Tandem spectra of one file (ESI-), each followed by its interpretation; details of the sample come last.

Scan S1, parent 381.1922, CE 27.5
strong (>30%): 319.192 [C19H27O4- (CH2O3 lost)] 363.182 [C20H27O6- (H2O lost)] 381.193 [C20H29O7- precursor]
medium (5-30%): 59.014 [C2H3O2-] 71.050 [C4H7O-] 98.001 [C4H2O3-•] 137.097 [C9H13O-] 293.212 339.181 [C18H27O6- (C2H2O lost)]
weak (<5%): 121.066 [C8H9O-] 275.201 [C18H27O2-] 301.180 [C19H25O3- (CH4O4 lost)] 337.204 363.142
ID: Likely formula C20H30O7 ([M-H]-, ion C20H29O7-). Confidence 0.99.

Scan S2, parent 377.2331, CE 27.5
strong (>30%): 59.014 [C2H3O2-]
medium (5-30%): 287.203 [C19H27O2- (C3H6O3 lost)]
weak (<5%): 56.053 87.060 104.967 186.938 319.326 328.956 377.233 [C22H33O5- precursor]
ID: Likely formula C22H34O5 ([M-H]-, ion C22H33O5-). Confidence 0.91.

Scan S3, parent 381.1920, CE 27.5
strong (>30%): 337.202 [C19H29O5- (CO2 lost)] 381.192 [C20H29O7- precursor]
weak (<5%): 137.097 245.192 247.207 273.186 275.200 319.191 335.187
ID: Composition C20H29O7-; not identified further. Confidence 1.00.

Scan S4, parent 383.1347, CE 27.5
strong (>30%): 121.029 [C7H5O2-] 383.135 [C18H23O9- precursor]
medium (5-30%): 87.009 [C3H3O3-] 97.066 [C6H9O-] 107.050 [C7H7O-] 112.053 122.037 [C7H6O2-•] 147.045 [C9H7O2-] 148.053 [C9H8O2-•] 163.040 [C9H7O3-] 164.048 [C9H8O3-•] 191.035 [C10H7O4-] 192.042 201.092 [C13H13O2-]
ID: Composition C18H23O9-; not identified further. Confidence 0.98.

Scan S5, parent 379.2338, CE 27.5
strong (>30%): 379.234 [C18H35O8- precursor]
medium (5-30%): 139.076 [C8H11O2-] 145.087 [C7H13O3-]
weak (<5%): 59.014 [C2H3O2-] 73.029 [C3H5O2-] 97.066 [C6H9O-] 109.066 [C7H9O-] 111.081 [C7H11O-] 125.061 [C7H9O2-] 167.108 [C10H15O2-] 232.131 333.228 [C17H33O6- (CH2O2 lost)] 361.219 377.218
ID: Composition C18H35O8-; not identified further. Confidence 0.98.

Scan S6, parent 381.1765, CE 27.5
strong (>30%): 59.014 [C2H3O2-]
medium (5-30%): 345.155 [C16H25O8- (2 H2O lost)]
weak (<5%): 87.009 89.025 [C3H5O3-]
ID: Composition C16H29O10-; not identified further. Confidence 0.99.

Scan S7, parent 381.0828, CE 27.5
strong (>30%): 177.019 [C9H5O4-]
medium (5-30%): 59.014 [C2H3O2-] 381.082 [C17H17O10- precursor]
weak (<5%): 133.029
ID: Likely formula C17H18O10 ([M-H]-, ion C17H17O10-). Class: Coumarins and derivatives. Confidence 0.98.
Candidates for C17H18O10 [M-H]-, with the chance of each: CC(=O)OCC1OC(Oc2cc3oc(=O)ccc3cc2O)C(O)C(O)C1O (in silico) 9%; CC(=O)OCC1OC(Oc2c(O)ccc3ccc(=O)oc23)C(O)C(O)C1O 4%; other 87%

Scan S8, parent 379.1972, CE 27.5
strong (>30%): 59.014 [C2H3O2-]
medium (5-30%): 71.013 [C3H3O2-] 89.024 [C3H5O3-] 179.056 [C6H11O6-] 201.113 [C10H17O4-] 209.119
weak (<5%): 85.029 101.024 113.024 [C5H5O3-] 119.035 319.175
ID: Composition C17H31O9-; not identified further. Confidence 1.00.

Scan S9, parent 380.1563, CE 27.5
strong (>30%): 88.040 [C3H6NO2-] 146.082 [C6H12NO3-] 380.156 [C15H26NO10- precursor]
medium (5-30%): 71.014 [C3H3O2-] 78.959 96.960 96.969 101.024 [C4H5O3-]
weak (<5%): 71.050 161.046 218.103 308.136 [C12H22NO8- (C3H4O2 lost)]
ID: Composition C15H26NO10-; not identified further. Class: Fatty Acyls. Confidence 1.00.

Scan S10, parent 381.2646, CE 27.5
strong (>30%): 277.181 [C17H25O3-] 295.192 [C17H27O4- (C5H10O lost)]
medium (5-30%): 53.974 199.134 [C11H19O3-] 206.108 217.002 279.197 [C17H27O3-] 363.255 [C22H35O4- (H2O lost)] 381.264 [C22H37O5- precursor]
ID: Likely formula C22H38O5 ([M-H]-, ion C22H37O5-). Class: Fatty Acyls. Confidence 0.97.

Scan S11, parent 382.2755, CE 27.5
strong (>30%): 163.113 [C11H15O-] 206.155 [C13H20NO-] 382.275 [C25H36NO2- precursor]
weak (<5%): 162.105
ID: Likely formula C25H37NO2 ([M-H]-, ion C25H36NO2-). Class: Benzene and substituted derivatives. Confidence 0.98.

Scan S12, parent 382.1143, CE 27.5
strong (>30%): 84.045 [C4H6NO-] 128.035 [C5H6NO3-] 219.090 [C12H13NO3-•] 278.103 [C14H16NO5-] 296.114 [C14H18NO6- (C3H2O3 lost)] 338.124 [C16H20NO7- (CO2 lost)]
medium (5-30%): 59.014 [C2H3O2-] 82.030 [C4H4NO-] 85.029 [C4H5O2-] 100.040 [C4H6NO2-] 121.029 [C7H5O2-] 134.037 [C8H6O2-•] 149.061 [C9H9O2-] 250.109 [C13H16NO4-]
ID: Tentative composition C17H20NO9-. Confidence 0.84.

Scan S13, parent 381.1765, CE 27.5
strong (>30%): 59.014 [C2H3O2-]
medium (5-30%): 71.014 [C3H3O2-] 279.146 [C12H23O7-] 321.154
weak (<5%): 73.030 85.029 94.980 101.024 113.025 161.046 177.019 243.102
ID: Composition C16H29O10-; not identified further. Confidence 0.99.

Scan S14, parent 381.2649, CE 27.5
strong (>30%): 199.134 [C11H19O3-]
medium (5-30%): 177.985 342.040 363.255 [C22H35O4- (H2O lost)] 379.076
ID: Likely formula C22H38O5 ([M-H]-, ion C22H37O5-). Confidence 0.91.
Candidates for C22H38O5 [M-H]-, with the chance of each: Unoprostone, CCCCCCCC(=O)CCC1C(O)CC(O)C1CC=CCCCC(=O)O 30%; other 70%

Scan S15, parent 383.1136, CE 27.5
strong (>30%): 337.072 [C19H13O6- (C2H6O lost)] 353.066 383.113 [C21H19O7- precursor]
medium (5-30%): 193.050 [C10H9O4-] 279.066 [C17H11O4-] 294.054 309.075 310.049 322.048 [C18H10O6-•] 323.056 [C18H11O6- (C3H8O lost)] 338.043 351.087 [C20H15O6- (CH4O lost)] 352.096 [C20H16O6-•] 368.090 [C20H16O7-•]
ID: Composition C21H19O7-; not identified further. Confidence 1.00.

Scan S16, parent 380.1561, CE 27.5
strong (>30%): 71.014 [C3H3O2-] 146.082 [C6H12NO3-] 380.156 [C15H26NO10- precursor]
medium (5-30%): 59.014 [C2H3O2-] 88.040 [C3H6NO2-] 89.024 [C3H5O3-] 101.024 [C4H5O3-] 113.024 [C5H5O3-]
weak (<5%): 119.035 [C4H7O4-] 128.071 308.134
ID: Composition C15H26NO10-; not identified further. Class: Fatty Acyls. Confidence 1.00.

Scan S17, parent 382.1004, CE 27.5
strong (>30%): 134.047 [C5H4N5- deprotonated adenine] 382.101 [C14H16N5O8- precursor]
medium (5-30%): 71.014 [C3H3O2-] 115.004 [C4H3O4-] 162.078 206.068 [C8H8N5O2-]
weak (<5%): 266.089
ID: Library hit: S-N6-succinyladenosine; C14H17N5O8; [M-H]-; O=C(O)CC(Nc1ncnc2c1ncn2C1OC(CO)C(O)C1O)C(=O)O. Belongs to Nucleosides, nucleotides, and analogues > Purine nucleosides. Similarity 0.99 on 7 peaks.

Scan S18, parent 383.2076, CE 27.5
strong (>30%): 59.014 [C2H3O2-] 149.097 [C10H13O-] 341.197 [C18H29O6- (C2H2O lost)] 383.208 [C20H31O7- precursor]
medium (5-30%): 73.029 [C3H5O2-] 109.066 [C7H9O-] 111.081 [C7H11O-] 173.081 323.187 [C18H27O5- (C2H4O2 lost)]
weak (<5%): 85.029 121.065 [C8H9O-] 131.086 137.097 236.864
ID: Composition C20H31O7-; not identified further. Confidence 0.92.

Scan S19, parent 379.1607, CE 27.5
strong (>30%): 59.014 [C2H3O2-] 155.108 [C9H15O2-] 217.108 [C10H17O5-] 379.160 [C16H27O10- precursor]
medium (5-30%): 71.014 [C3H3O2-] 89.024 [C3H5O3-] 101.024 [C4H5O3-] 113.024 [C5H5O3-] 171.103 [C9H15O3-] 199.098 [C10H15O4-] 213.114 [C11H17O4-]
weak (<5%): 119.035 [C4H7O4-] 201.113 [C10H17O4-] 259.118
ID: Likely formula C16H28O10 ([M-H]-, ion C16H27O10-). Class: Fatty Acyls. Confidence 0.99.

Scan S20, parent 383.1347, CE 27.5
strong (>30%): 121.029 [C7H5O2-] 383.135 [C18H23O9- precursor]
medium (5-30%): 87.009 [C3H3O3-] 97.066 [C6H9O-] 107.050 [C7H7O-] 111.045 [C6H7O2-] 122.037 [C7H6O2-•] 147.045 [C9H7O2-] 148.053 [C9H8O2-•] 163.040 [C9H7O3-] 164.048 [C9H8O3-•] 191.035 [C10H7O4-] 192.042 [C10H8O4-•] 323.113 [C16H19O7- (C2H4O2 lost)]
ID: Composition C18H23O9-; not identified further. Confidence 0.98.

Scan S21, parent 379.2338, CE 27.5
strong (>30%): 379.234 [C18H35O8- precursor]
medium (5-30%): 139.076 [C8H11O2-] 145.087 [C7H13O3-]
weak (<5%): 59.014 [C2H3O2-] 73.029 [C3H5O2-] 97.066 [C6H9O-] 109.066 [C7H9O-] 111.081 [C7H11O-] 125.061 [C7H9O2-] 167.108 [C10H15O2-] 232.131 333.228 [C17H33O6- (CH2O2 lost)] 361.219 377.218
ID: Composition C18H35O8-; not identified further. Confidence 0.98.

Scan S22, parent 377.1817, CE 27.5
strong (>30%): 173.118 [C9H17O3-] 335.171 [C15H27O8- (C2H2O lost)] 377.182 [C17H29O9- precursor]
medium (5-30%): 59.014 [C2H3O2-] 71.014 [C3H3O2-] 73.029 [C3H5O2-] 85.029 [C4H5O2-] 101.024 [C4H5O3-] 317.160 [C15H25O7- (C2H4O2 lost)]
weak (<5%): 83.014 [C4H3O2-] 87.009 [C3H3O3-] 113.024 [C5H5O3-] 155.107
ID: Composition C17H29O9-; not identified further. Class: Fatty Acyls. Confidence 1.00.

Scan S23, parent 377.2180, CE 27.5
strong (>30%): 317.197 [C16H29O6- (C2H4O2 lost)] 335.208 [C16H31O7- (C2H2O lost)] 377.218 [C18H33O8- precursor]
medium (5-30%): 59.014 [C2H3O2-] 85.029 [C4H5O2-] 101.061 [C5H9O2-] 159.103 [C8H15O3-] 289.202 [C15H29O5- (C3H4O3 lost)]
weak (<5%): 71.014 89.024 173.118 180.066 241.098 335.169
ID: Composition C18H33O8-; not identified further. Confidence 0.98.

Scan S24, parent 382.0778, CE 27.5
strong (>30%): 176.035 [C9H6NO3-] 382.078 [C16H16NO10- precursor]
medium (5-30%): 175.027 220.025 [C10H6NO5-]
weak (<5%): 190.014
ID: Likely formula C16H17NO10 ([M-H]-, ion C16H16NO10-). Confidence 0.97.

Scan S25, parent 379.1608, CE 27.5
strong (>30%): 155.108 [C9H15O2-] 217.108 [C10H17O5-] 379.161 [C16H27O10- precursor]
medium (5-30%): 59.014 [C2H3O2-] 71.014 [C3H3O2-] 85.029 [C4H5O2-] 89.024 [C3H5O3-] 101.024 [C4H5O3-] 113.024 [C5H5O3-] 171.103 [C9H15O3-] 199.097 [C10H15O4-] 201.113 [C10H17O4-] 213.112
weak (<5%): 137.097 [C9H13O-]
ID: Composition C16H27O10-; not identified further. Class: Fatty Acyls. Confidence 1.00.

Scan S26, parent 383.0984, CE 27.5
strong (>30%): 119.050 [C8H7O-] 145.029 [C9H5O2-] 163.040 [C9H7O3-] 383.098 [C17H19O10- precursor]
medium (5-30%): 75.009 [C2H3O3-] 221.046 [C11H9O5-]
weak (<5%): 161.024
ID: Likely formula C17H20O10 ([M-H]-, ion C17H19O10-). Class: Cinnamic acids and derivatives. Confidence 0.99.

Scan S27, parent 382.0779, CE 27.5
strong (>30%): 176.035 [C9H6NO3-]
medium (5-30%): 175.027 382.078 [C16H16NO10- precursor]
weak (<5%): 190.015 220.025 [C10H6NO5-]
ID: Likely formula C16H17NO10 ([M-H]-, ion C16H16NO10-). Confidence 0.97.

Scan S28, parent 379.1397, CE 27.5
strong (>30%): 123.082 [C8H11O-] 151.076 [C9H11O2-] 213.077 [C10H13O5-] 379.140 [C19H23O8- precursor]
medium (5-30%): 59.014 [C2H3O2-] 97.066 [C6H9O-] 123.045 [C7H7O2-] 125.097 [C8H13O-] 169.087 [C9H13O3-] 195.066 [C10H11O4-] 361.130 [C19H21O7- (H2O lost)]
weak (<5%): 165.056 175.039 273.149
ID: Composition C19H23O8-; not identified further. Confidence 0.99.

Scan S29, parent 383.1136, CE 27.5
strong (>30%): 59.014 [C2H3O2-] 322.050 [C18H10O6-•] 337.072 [C19H13O6- (C2H6O lost)] 352.096 [C20H16O6-•] 353.066 [C19H13O7- (C2H6 lost)] 383.114 [C21H19O7- precursor]
medium (5-30%): 279.065 309.076 [C18H13O5- (C3H6O2 lost)] 323.056 [C18H11O6- (C3H8O lost)] 338.043 338.081 351.088 [C20H15O6- (CH4O lost)] 353.104 [C20H17O6- (CH2O lost)] 368.090 [C20H16O7-•]
ID: Composition C21H19O7-; not identified further. Confidence 1.00.

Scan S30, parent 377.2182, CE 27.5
strong (>30%): 377.218 [C18H33O8- precursor]
medium (5-30%): 109.066 [C7H9O-] 173.081 [C8H13O4-] 261.135 [C12H21O6-]
weak (<5%): 59.014 [C2H3O2-] 69.034 [C4H5O-] 97.066 [C6H9O-] 115.076 [C6H11O2-] 127.076 [C7H11O2-] 139.077 [C8H11O2-] 141.092 [C8H13O2-] 167.107 [C10H15O2-] 225.112 317.196
ID: Composition C18H33O8-; not identified further. Confidence 0.99.

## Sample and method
Organism listed for the study: Selaginella moellendorffii
Acquired on: Q Exactive
Project: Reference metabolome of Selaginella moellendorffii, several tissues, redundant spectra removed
